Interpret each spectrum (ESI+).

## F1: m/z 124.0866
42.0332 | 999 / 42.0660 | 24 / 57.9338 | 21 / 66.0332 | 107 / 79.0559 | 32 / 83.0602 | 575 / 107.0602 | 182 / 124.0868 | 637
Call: Ion formula C6H10N3+; adduct and structure open. Confidence 1.00. Eluted at 12.5 min.
Fragment ions: 42.0332 C2H4N+ loss of C4H6N2; 66.0332 C4H4N+ loss of C2H6N2; 83.0602 C4H7N2+ loss of C2H3N; 107.0602 C6H7N2+ loss of NH3; 124.0868 C6H10N3+ precursor

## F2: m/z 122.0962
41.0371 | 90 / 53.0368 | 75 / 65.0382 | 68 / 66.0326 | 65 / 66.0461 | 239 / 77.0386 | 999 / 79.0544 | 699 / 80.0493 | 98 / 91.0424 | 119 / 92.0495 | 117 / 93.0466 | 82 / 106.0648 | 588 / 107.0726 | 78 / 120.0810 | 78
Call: C8H12N+; most likely C8H11N as [M+H]+. No structure assigned. Likely class: Pyridines and derivatives. Confidence 0.98. Eluted at 12.5 min.
Fragment ions: 65.0382 C5H5+ loss of C3H7N; 77.0386 C6H5+ loss of C2H7N; 79.0544 C6H7+ loss of C2H5N; 80.0493 C5H6N+ loss of C3H6; 92.0495 C6H6N+ loss of C2H6; 106.0648 C7H8N+ loss of CH4
Candidates for C8H11N [M+H]+, with the chance of each: 2,4,6-Trimethylpyridine, Cc1cc(C)nc(C)c1 (28%); 2,3,6-trimethylpyridine, Cc1ccc(C)c(C)n1 (6%); 2,3,5-Trimethylpyridine, Cc1cnc(C)c(C)c1 (4%); something else (62%)

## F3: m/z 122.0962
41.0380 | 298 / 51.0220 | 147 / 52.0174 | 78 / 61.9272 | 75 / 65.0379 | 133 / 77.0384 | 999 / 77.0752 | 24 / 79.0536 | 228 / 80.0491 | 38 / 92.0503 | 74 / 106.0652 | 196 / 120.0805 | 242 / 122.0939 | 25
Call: C8H12N+; most likely C8H11N as [M+H]+. No structure assigned. Likely class: Pyridines and derivatives. Confidence 0.97. Eluted at 12.6 min.
Fragment ions: 41.0380 C3H5+ loss of C5H7N; 51.0220 C4H3+ loss of C4H9N; 52.0174 C3H2N+ loss of C5H10; 65.0379 C5H5+ loss of C3H7N; 77.0384 C6H5+ loss of C2H7N; 79.0536 C6H7+ loss of C2H5N; 106.0652 C7H8N+ loss of CH4
Candidates for C8H11N [M+H]+, with the chance of each: 2,4,6-Trimethylpyridine, Cc1cc(C)nc(C)c1 (28%); 2,3,6-trimethylpyridine, Cc1ccc(C)c(C)n1 (6%); 2,3,5-Trimethylpyridine, Cc1cnc(C)c(C)c1 (4%); something else (62%)

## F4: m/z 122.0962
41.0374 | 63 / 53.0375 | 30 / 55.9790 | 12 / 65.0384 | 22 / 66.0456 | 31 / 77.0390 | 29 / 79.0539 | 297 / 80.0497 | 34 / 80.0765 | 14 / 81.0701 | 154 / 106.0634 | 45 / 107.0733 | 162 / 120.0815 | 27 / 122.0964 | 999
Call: Ion formula C8H12N+; adduct and structure open. Likely class: Pyridines and derivatives. Confidence 1.00. Eluted at 12.5 min.
Fragment ions: 65.0384 C5H5+ loss of C3H7N; 77.0390 C6H5+ loss of C2H7N; 79.0539 C6H7+ loss of C2H5N; 80.0497 C5H6N+ loss of C3H6; 81.0701 C6H9+ loss of C2H3N; 107.0733 C7H9N+•; 122.0964 C8H12N+ precursor

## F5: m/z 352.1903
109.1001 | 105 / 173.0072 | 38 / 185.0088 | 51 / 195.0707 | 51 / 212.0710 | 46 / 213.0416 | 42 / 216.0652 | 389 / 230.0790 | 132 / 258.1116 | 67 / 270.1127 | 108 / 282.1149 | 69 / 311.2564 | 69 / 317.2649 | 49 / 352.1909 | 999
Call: Ion formula C22H26NO3+; adduct and structure open. Confidence 0.97. Eluted at 12.6 min.
Fragment ions: 109.1001 C8H13+; 212.0710 C13H10NO2+; 213.0416 C12H7NO3+•; 216.0652 C12H10NO3+; 258.1116 C15H16NO3+ loss of C7H10; 270.1127 C16H16NO3+ loss of C6H10; 352.1909 C22H26NO3+ precursor

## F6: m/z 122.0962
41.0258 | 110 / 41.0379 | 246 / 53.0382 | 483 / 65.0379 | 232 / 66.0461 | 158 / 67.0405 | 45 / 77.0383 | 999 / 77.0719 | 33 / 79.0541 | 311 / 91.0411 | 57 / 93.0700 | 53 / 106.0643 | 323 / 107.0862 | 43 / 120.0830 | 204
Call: C8H12N+; most likely C8H11N as [M+H]+. No structure assigned. Likely class: Pyridines and derivatives. Confidence 0.97. Eluted at 12.6 min.
Fragment ions: 41.0379 C3H5+ loss of C5H7N; 53.0382 C4H5+ loss of C4H7N; 65.0379 C5H5+ loss of C3H7N; 77.0383 C6H5+ loss of C2H7N; 79.0541 C6H7+ loss of C2H5N; 93.0700 C7H9+ loss of CH3N; 106.0643 C7H8N+ loss of CH4
Candidates for C8H11N [M+H]+, with the chance of each: 2,4,6-Trimethylpyridine, Cc1cc(C)nc(C)c1 (28%); 2,3,6-trimethylpyridine, Cc1ccc(C)c(C)n1 (6%); 2,3,5-Trimethylpyridine, Cc1cnc(C)c(C)c1 (4%); something else (62%)

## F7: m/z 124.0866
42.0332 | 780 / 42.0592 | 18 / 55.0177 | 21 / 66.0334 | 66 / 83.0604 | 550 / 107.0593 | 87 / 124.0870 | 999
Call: Ion formula C6H10N3+; adduct and structure open. Confidence 0.98. Eluted at 12.6 min.
Fragment ions: 42.0332 C2H4N+ loss of C4H6N2; 66.0334 C4H4N+ loss of C2H6N2; 83.0604 C4H7N2+ loss of C2H3N; 107.0593 C6H7N2+ loss of NH3; 124.0870 C6H10N3+ precursor

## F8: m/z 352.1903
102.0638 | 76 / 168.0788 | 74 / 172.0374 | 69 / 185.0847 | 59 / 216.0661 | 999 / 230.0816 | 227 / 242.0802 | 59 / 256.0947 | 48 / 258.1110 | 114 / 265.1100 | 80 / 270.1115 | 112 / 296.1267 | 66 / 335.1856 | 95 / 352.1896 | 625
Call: Ion formula C22H26NO3+; adduct and structure open. Confidence 0.99. Eluted at 12.6 min.
Fragment ions: 216.0661 C12H10NO3+; 230.0816 C13H12NO3+; 242.0802 C14H12NO3+; 258.1110 C15H16NO3+ loss of C7H10; 270.1115 C16H16NO3+ loss of C6H10; 296.1267 C18H18NO3+ loss of C4H8; 352.1896 C22H26NO3+ precursor

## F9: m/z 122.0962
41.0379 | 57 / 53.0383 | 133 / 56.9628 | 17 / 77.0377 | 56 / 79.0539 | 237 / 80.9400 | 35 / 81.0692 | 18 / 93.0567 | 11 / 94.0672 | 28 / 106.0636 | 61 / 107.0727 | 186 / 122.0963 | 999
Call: Ion formula C8H12N+; adduct and structure open. Likely class: Pyridines and derivatives. Confidence 1.00. Eluted at 12.6 min.
Fragment ions: 41.0379 C3H5+ loss of C5H7N; 53.0383 C4H5+ loss of C4H7N; 77.0377 C6H5+ loss of C2H7N; 79.0539 C6H7+ loss of C2H5N; 81.0692 C6H9+ loss of C2H3N; 107.0727 C7H9N+•; 122.0963 C8H12N+ precursor

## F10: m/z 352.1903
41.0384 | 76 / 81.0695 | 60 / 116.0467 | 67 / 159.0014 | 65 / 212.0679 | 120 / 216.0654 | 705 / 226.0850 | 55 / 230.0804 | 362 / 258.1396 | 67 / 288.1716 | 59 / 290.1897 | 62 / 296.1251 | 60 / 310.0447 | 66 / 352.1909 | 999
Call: Ion formula C22H26NO3+; adduct and structure open. Confidence 0.96. Eluted at 12.5 min.
Fragment ions: 41.0384 C3H5+; 81.0695 C6H9+; 216.0654 C12H10NO3+; 226.0850 C14H12NO2+; 230.0804 C13H12NO3+; 290.1897 C21H24N+ loss of CH2O3; 352.1909 C22H26NO3+ precursor

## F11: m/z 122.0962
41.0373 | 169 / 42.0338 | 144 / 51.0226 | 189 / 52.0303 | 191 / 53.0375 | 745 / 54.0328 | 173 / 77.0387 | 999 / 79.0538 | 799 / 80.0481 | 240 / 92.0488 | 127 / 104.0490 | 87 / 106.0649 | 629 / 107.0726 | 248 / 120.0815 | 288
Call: Ion formula C8H12N+; adduct and structure open. Likely class: Pyridines and derivatives. Confidence 1.00. Eluted at 12.5 min.
Fragment ions: 42.0338 C2H4N+ loss of C6H8; 51.0226 C4H3+ loss of C4H9N; 53.0375 C4H5+ loss of C4H7N; 54.0328 C3H4N+ loss of C5H8; 77.0387 C6H5+ loss of C2H7N; 79.0538 C6H7+ loss of C2H5N; 92.0488 C6H6N+ loss of C2H6; 106.0649 C7H8N+ loss of CH4; 107.0726 C7H9N+•

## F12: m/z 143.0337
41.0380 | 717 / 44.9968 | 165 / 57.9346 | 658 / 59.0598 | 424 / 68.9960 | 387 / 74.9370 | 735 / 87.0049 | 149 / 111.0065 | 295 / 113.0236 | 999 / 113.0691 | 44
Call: Ion formula C6H7O4+; adduct and structure open. Confidence 0.94. Eluted at 12.6 min.
Fragment ions: 41.0380 C3H5+; 44.9968 CHO2+ loss of C5H6O2; 68.9960 C3HO2+ loss of C3H6O2; 111.0065 C5H3O3+ loss of CH4O; 113.0236 C5H5O3+ loss of CH2O
Candidates for C6H6O4 [M+H]+, with the chance of each: [1,3]dioxolo[4,5-e][1,3]dioxepine, C1=C2OCOC2=COCO1 (11%); 2-(1,3-dioxol-4-yl)-1,3-dioxole, C1=COC(C2=COCO2)O1 (6%); [1,3]dioxino[5,4-d][1,3]dioxine, C1=C2OCOC=C2OCO1 (4%); 5-Hydroxymaltol, Cc1occ(O)c(=O)c1O (3%); something else (76%)

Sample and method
Species: Aspergillus section Flavi
Mass spectrometer: Agilent Quadrupole Time-of-Flight LC/MS
This injection: time: 7 days; extract: isopropanol:ethyl acetate (1:3) with 1% formic acid; material: agar culture plugs; medium: Czapek yeast agar (CYA)
Title: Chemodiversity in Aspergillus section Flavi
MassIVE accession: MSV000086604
